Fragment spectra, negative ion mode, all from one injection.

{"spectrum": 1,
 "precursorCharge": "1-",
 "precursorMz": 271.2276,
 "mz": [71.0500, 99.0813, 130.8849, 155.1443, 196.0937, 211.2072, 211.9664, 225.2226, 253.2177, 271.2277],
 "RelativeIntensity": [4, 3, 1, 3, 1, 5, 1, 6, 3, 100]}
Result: Composition C16H31O3-; not identified further. Class: Fatty Acyls. Estimated probability 1.00. Energy setting: 27.5.
Peak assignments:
m/z 71.0500 C4H7O-
m/z 99.0813 C6H11O-
m/z 155.1443 C10H19O-
m/z 211.2072 C14H27O- (C2H4O2 lost)
m/z 225.2226 C15H29O- (CH2O2 lost)
m/z 253.2177 C16H29O2- (H2O lost)
m/z 271.2277 precursor

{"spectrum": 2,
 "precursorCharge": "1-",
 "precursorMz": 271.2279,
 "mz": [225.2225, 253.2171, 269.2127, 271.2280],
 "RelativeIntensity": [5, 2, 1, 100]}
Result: Composition C16H31O3-; not identified further. Class: Fatty Acyls. Estimated probability 1.00. Energy setting: 27.5.
Peak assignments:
m/z 225.2225 C15H29O- (CH2O2 lost)
m/z 253.2171 C16H29O2- (H2O lost)
m/z 271.2280 precursor

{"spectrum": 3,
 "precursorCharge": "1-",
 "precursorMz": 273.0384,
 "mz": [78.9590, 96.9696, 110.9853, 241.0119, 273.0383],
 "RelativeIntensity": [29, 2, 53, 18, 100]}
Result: C7H14O9P-; most likely C7H15O9P as [M-H]-. No structure assigned. Estimated probability 1.00. Energy setting: 27.5.
Possible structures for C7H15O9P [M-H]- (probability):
COP(=O)(O)OC1C(O)C(O)C(O)C(O)C1O (0.47)
COP(=O)(O)OC1OC(CO)C(O)C(O)C1O (0.13)
COP(=O)(O)OCC1OC(O)C(O)C(O)C1O (0.04)
none of these (0.36)
Peak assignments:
m/z 78.9590 O3P-
m/z 96.9696 H2O4P-
m/z 110.9853 CH4O4P-
m/z 241.0119 C6H10O8P- (CH4O lost)
m/z 273.0383 precursor

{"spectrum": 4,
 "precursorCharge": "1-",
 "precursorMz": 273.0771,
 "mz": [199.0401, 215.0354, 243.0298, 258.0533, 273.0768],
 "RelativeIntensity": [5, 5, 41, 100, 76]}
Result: C15H13O5-; most likely C15H14O5 as [M-H]-. No structure assigned. Estimated probability 0.99. Energy setting: 27.5.
Peak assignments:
m/z 199.0401 C12H7O3- (C3H6O2 lost)
m/z 215.0354 C12H7O4- (C3H6O lost)
m/z 243.0298 C13H7O5- (C2H6 lost)
m/z 258.0533 C14H10O5-•
m/z 273.0768 precursor

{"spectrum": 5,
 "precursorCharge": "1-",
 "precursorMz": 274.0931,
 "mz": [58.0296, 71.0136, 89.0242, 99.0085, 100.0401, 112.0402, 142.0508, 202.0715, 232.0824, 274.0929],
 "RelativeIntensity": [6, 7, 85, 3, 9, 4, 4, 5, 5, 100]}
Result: C11H16NO7-; most likely C11H17NO7 as [M-H]-. No structure assigned. Estimated probability 0.98. Energy setting: 27.5.
Possible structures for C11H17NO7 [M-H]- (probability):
CC(O)=NC1C2OCC(O2)C(O)C1OC(C)C(=O)O (0.43)
CC(=O)NC1C2COC(O2)C(O)C1OC(C)C(=O)O (0.06)
none of these (0.51)
Peak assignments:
m/z 58.0296 C2H4NO-
m/z 71.0136 C3H3O2-
m/z 89.0242 C3H5O3-
m/z 100.0401 C4H6NO2-
m/z 112.0402 C5H6NO2-
m/z 142.0508 C6H8NO3-
m/z 202.0715 C8H12NO5- (C3H4O2 lost)
m/z 232.0824 C9H14NO6- (C2H2O lost)
m/z 274.0929 precursor

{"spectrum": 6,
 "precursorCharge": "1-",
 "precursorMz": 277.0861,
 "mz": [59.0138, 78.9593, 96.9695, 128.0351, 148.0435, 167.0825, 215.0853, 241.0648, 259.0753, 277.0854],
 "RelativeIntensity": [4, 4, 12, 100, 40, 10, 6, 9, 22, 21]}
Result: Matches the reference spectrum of gamma-Glutamylmethionine. Formula C10H18N2O5S, ion [M-H]-, structure NC(CCC(=O)NC(CCSC)C(=O)O)C(=O)O. Belongs to Organic acids and derivatives > Carboxylic acids and derivatives. Energy setting: 27.5.
Peak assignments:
m/z 128.0351 C5H6NO3- from *C(=O)CCC(N)C(=O)O
m/z 148.0435 C5H10NO2S- from *NC(CCSC)C(=O)O
m/z 167.0825 C8H11N2O2-
m/z 215.0853 C9H15N2O2S- (CH2O3 lost)
m/z 241.0648 C10H13N2O3S- (2 H2O lost)
m/z 259.0753 C10H15N2O4S- (H2O lost)
m/z 277.0854 precursor

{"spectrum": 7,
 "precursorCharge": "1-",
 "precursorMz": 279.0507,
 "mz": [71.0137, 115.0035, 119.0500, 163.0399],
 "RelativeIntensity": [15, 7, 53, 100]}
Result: C13H11O7-; most likely C13H12O7 as [M-H]-. No structure assigned. Class: Cinnamic acids and derivatives. Estimated probability 1.00. Energy setting: 27.5.
Possible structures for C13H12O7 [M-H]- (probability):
2-(p-coumaroyl)malic acid, O=C(O)CC(OC(=O)C=Cc1ccc(O)cc1)C(=O)O (0.45)
none of these (0.55)
Peak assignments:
m/z 71.0137 C3H3O2-
m/z 115.0035 C4H3O4-
m/z 119.0500 C8H7O-
m/z 163.0399 C9H7O3-

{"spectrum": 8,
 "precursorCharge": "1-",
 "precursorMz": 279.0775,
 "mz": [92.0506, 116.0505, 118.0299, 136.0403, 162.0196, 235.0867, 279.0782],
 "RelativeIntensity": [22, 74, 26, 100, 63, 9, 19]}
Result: Composition C16H11N2O3-; not identified further. Estimated probability 1.00. Energy setting: 27.5.
Peak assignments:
m/z 92.0506 C6H6N-
m/z 116.0505 C8H6N-
m/z 118.0299 C7H4NO-
m/z 136.0403 C7H6NO2-
m/z 279.0782 precursor

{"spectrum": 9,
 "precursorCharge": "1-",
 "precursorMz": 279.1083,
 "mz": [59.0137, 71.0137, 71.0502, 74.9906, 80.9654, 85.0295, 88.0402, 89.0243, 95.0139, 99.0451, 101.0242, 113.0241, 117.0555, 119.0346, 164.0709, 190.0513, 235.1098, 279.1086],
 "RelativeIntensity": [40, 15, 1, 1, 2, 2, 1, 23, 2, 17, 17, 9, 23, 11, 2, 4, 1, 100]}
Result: C11H19O8-; most likely C11H20O8 as [M-H]-. No structure assigned. Estimated probability 0.97. Energy setting: 27.5.
Peak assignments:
m/z 59.0137 C2H3O2-
m/z 71.0137 C3H3O2-
m/z 85.0295 C4H5O2-
m/z 89.0243 C3H5O3-
m/z 99.0451 C5H7O2-
m/z 101.0242 C4H5O3-
m/z 113.0241 C5H5O3-
m/z 117.0555 C5H9O3-
m/z 119.0346 C4H7O4-
m/z 279.1086 precursor

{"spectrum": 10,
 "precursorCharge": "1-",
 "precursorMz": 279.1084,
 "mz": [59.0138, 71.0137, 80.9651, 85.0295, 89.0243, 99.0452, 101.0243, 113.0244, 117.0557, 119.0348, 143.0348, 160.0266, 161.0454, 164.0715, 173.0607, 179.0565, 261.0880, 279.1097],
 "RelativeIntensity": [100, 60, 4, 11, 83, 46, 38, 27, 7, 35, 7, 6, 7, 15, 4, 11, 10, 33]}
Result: C11H19O8-; most likely C11H20O8 as [M-H]-. No structure assigned. Estimated probability 0.97. Energy setting: 27.5.
Peak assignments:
m/z 59.0138 C2H3O2-
m/z 71.0137 C3H3O2-
m/z 85.0295 C4H5O2-
m/z 89.0243 C3H5O3-
m/z 99.0452 C5H7O2-
m/z 101.0243 C4H5O3-
m/z 113.0244 C5H5O3-
m/z 117.0557 C5H9O3-
m/z 119.0348 C4H7O4-
m/z 143.0348 C6H7O4-
m/z 161.0454 C6H9O5-
m/z 179.0565 C6H11O6-
m/z 279.1097 precursor

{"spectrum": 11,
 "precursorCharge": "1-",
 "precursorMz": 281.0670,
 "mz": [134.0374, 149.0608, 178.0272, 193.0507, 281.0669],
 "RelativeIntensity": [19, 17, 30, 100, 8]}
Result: C13H13O7-; most likely C13H14O7 as [M-H]-. No structure assigned. Class: Cinnamic acids and derivatives. Estimated probability 0.99. Energy setting: 27.5.
Peak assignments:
m/z 134.0374 C8H6O2-•
m/z 149.0608 C9H9O2-
m/z 178.0272 C9H6O4-•
m/z 193.0507 C10H9O4- (C3H4O3 lost)
m/z 281.0669 precursor

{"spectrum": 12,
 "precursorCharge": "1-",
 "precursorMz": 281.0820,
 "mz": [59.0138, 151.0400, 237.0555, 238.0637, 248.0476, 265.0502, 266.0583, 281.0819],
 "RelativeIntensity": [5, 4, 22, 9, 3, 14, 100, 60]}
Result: C17H13O4-; most likely C17H14O4 as [M-H]-. No structure assigned. Estimated probability 0.99. Energy setting: 27.5.
Possible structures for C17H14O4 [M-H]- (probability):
COc1cc2c(cc1O)C(=O)C(=Cc1ccccc1)CO2 (in silico) (0.07)
3-benzylidene-8-hydroxy-7-methoxy-1H-isochromen-4-one, COc1ccc2c(c1O)COC(=Cc1ccccc1)C2=O (0.06)
(4-formyl-2-methoxyphenyl) (E)-3-phenylprop-2-enoate, COc1cc(C=O)ccc1OC(=O)C=Cc1ccccc1 (0.03)
none of these (0.84)
Peak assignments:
m/z 59.0138 C2H3O2-
m/z 151.0400 C8H7O3-
m/z 237.0555 C15H9O3- (C2H4O lost)
m/z 265.0502 C16H9O4- (CH4 lost)
m/z 266.0583 C16H10O4-•
m/z 281.0819 precursor

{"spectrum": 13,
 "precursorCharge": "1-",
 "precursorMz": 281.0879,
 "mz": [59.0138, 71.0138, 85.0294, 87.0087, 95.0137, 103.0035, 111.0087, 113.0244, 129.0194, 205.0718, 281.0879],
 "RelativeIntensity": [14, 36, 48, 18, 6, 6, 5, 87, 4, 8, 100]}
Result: C10H17O9-; most likely C10H18O9 as [M-H]-. No structure assigned. Estimated probability 0.99. Energy setting: 27.5.
Peak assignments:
m/z 59.0138 C2H3O2-
m/z 71.0138 C3H3O2-
m/z 85.0294 C4H5O2-
m/z 87.0087 C3H3O3-
m/z 95.0137 C5H3O2-
m/z 103.0035 C3H3O4-
m/z 111.0087 C5H3O3-
m/z 113.0244 C5H5O3-
m/z 129.0194 C5H5O4-
m/z 205.0718 C8H13O6- (C2H4O3 lost)
m/z 281.0879 precursor

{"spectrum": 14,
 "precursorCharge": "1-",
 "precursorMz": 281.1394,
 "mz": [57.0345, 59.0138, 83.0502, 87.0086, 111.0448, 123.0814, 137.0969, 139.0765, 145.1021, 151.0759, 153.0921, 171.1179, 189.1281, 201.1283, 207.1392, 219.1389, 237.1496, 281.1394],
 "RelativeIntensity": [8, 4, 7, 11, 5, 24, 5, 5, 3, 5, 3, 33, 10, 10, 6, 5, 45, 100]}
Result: C15H21O5-; most likely C15H22O5 as [M-H]-. No structure assigned. Class: Prenol lipids. Estimated probability 0.99. Energy setting: 27.5.
Possible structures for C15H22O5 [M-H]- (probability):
CC(C=CC1(O)C2(C)COC1(C)CC(O)C2)=CC(=O)O (0.43)
CC(C=CC1CC2(CO2)CC(CC(=O)O)O1)=CCCO (0.09)
none of these (0.48)
Peak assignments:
m/z 57.0345 C3H5O-
m/z 59.0138 C2H3O2-
m/z 83.0502 C5H7O-
m/z 87.0086 C3H3O3-
m/z 111.0448 C6H7O2-
m/z 123.0814 C8H11O-
m/z 137.0969 C9H13O-
m/z 139.0765 C8H11O2-
m/z 145.1021 C11H13-
m/z 151.0759 C9H11O2-
m/z 153.0921 C9H13O2-
m/z 171.1179 C13H15-
m/z 189.1281 C13H17O- (C2H4O4 lost)
m/z 201.1283 C14H17O- (CH4O4 lost)
m/z 207.1392 C13H19O2- (C2H2O3 lost)
m/z 219.1389 C14H19O2- (CH2O3 lost)
m/z 237.1496 C14H21O3- (CO2 lost)
m/z 281.1394 precursor

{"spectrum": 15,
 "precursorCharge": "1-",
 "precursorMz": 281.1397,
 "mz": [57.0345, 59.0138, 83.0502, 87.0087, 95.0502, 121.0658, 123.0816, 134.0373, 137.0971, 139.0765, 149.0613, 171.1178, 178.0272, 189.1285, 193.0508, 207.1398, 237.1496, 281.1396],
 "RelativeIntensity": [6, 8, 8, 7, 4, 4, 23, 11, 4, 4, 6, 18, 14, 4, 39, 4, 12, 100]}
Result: C15H21O5-; most likely C15H22O5 as [M-H]-. No structure assigned. Class: Prenol lipids. Estimated probability 0.93. Energy setting: 27.5.
Possible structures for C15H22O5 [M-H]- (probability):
CC(C=CC1(O)C2(C)COC1(C)CC(O)C2)=CC(=O)O (0.43)
CC(C=CC1CC2(CO2)CC(CC(=O)O)O1)=CCCO (0.09)
none of these (0.48)
Peak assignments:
m/z 57.0345 C3H5O-
m/z 59.0138 C2H3O2-
m/z 83.0502 C5H7O-
m/z 87.0087 C3H3O3-
m/z 95.0502 C6H7O-
m/z 121.0658 C8H9O-
m/z 123.0816 C8H11O-
m/z 134.0373 C8H6O2-•
m/z 137.0971 C9H13O-
m/z 139.0765 C8H11O2-
m/z 149.0613 C9H9O2-
m/z 171.1178 C13H15-
m/z 178.0272 C9H6O4-•
m/z 189.1285 C13H17O- (C2H4O4 lost)
m/z 193.0508 C10H9O4- (C5H12O lost)
m/z 207.1398 C13H19O2- (C2H2O3 lost)
m/z 237.1496 C14H21O3- (CO2 lost)
m/z 281.1396 precursor

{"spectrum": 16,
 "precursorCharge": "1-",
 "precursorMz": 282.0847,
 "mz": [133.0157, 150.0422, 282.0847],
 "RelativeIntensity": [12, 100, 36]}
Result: [M-H]-, C10H13N5O5, Nc1nc(=O)c2ncn(C3OC(CO)C(O)C3O)c2[nH]1, Guanosine [level 2]. (Purine nucleosides). Energy setting: 27.5.
Peak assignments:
m/z 150.0422 C5H4N5O- from *n1cnc2c(=O)nc(N)[nH]c21
m/z 282.0847 precursor

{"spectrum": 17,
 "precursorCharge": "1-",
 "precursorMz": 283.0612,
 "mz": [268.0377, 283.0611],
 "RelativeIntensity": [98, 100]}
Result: C16H11O5-; most likely C16H12O5 as [M-H]-. No structure assigned. Estimated probability 0.97. Energy setting: 27.5.
Possible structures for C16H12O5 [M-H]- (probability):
Genkwanin, COc1cc(O)c2c(=O)cc(-c3ccc(O)cc3)oc2c1 (0.16)
Acacetin, COc1ccc(-c2cc(=O)c3c(O)cc(O)cc3o2)cc1 (0.11)
biochanin A, COc1ccc(-c2coc3cc(O)cc(O)c3c2=O)cc1 (0.09)
Prunetin, COc1cc(O)c2c(=O)c(-c3ccc(O)cc3)coc2c1 (0.08)
none of these (0.56)
Peak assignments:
m/z 268.0377 C15H8O5-•
m/z 283.0611 precursor

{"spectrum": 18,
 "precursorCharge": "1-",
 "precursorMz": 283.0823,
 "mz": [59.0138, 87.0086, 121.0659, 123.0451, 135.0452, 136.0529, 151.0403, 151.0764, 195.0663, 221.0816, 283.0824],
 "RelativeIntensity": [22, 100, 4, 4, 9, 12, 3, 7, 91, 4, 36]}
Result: Composition C13H15O7-; not identified further. Estimated probability 1.00. Energy setting: 27.5.
Peak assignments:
m/z 59.0138 C2H3O2-
m/z 87.0086 C3H3O3-
m/z 135.0452 C8H7O2-
m/z 136.0529 C8H8O2-•
m/z 151.0764 C9H11O2-
m/z 195.0663 C10H11O4- (C3H4O3 lost)
m/z 221.0816 C12H13O4- (CH2O3 lost)
m/z 283.0824 precursor

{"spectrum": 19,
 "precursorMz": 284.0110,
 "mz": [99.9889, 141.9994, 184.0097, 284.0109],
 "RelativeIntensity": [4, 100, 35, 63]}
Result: Unknown. Energy setting: 27.5.

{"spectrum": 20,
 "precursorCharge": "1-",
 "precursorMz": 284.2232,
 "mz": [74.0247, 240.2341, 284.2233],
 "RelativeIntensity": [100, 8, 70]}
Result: [M-H]- of C16H31NO3: Gly-C14:0, CCCCCCCCCCCCCC(=O)NCC(=O)O, or an isomer much like it. Class: Carboxylic acids and derivatives. Estimated probability 0.91. Energy setting: 27.5.
Possible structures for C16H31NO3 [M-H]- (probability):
Gly-C14:0, CCCCCCCCCCCCCC(=O)NCC(=O)O (0.91)
none of these (0.09)
Peak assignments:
m/z 74.0247 C2H4NO2-
m/z 240.2341 C15H30NO- (CO2 lost)
m/z 284.2233 precursor

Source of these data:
Species named by the depositors: Oryza sativa
Instrument: Q Exactive
Project: Reference metabolome of Oryza sativa, several tissues, redundant spectra removed
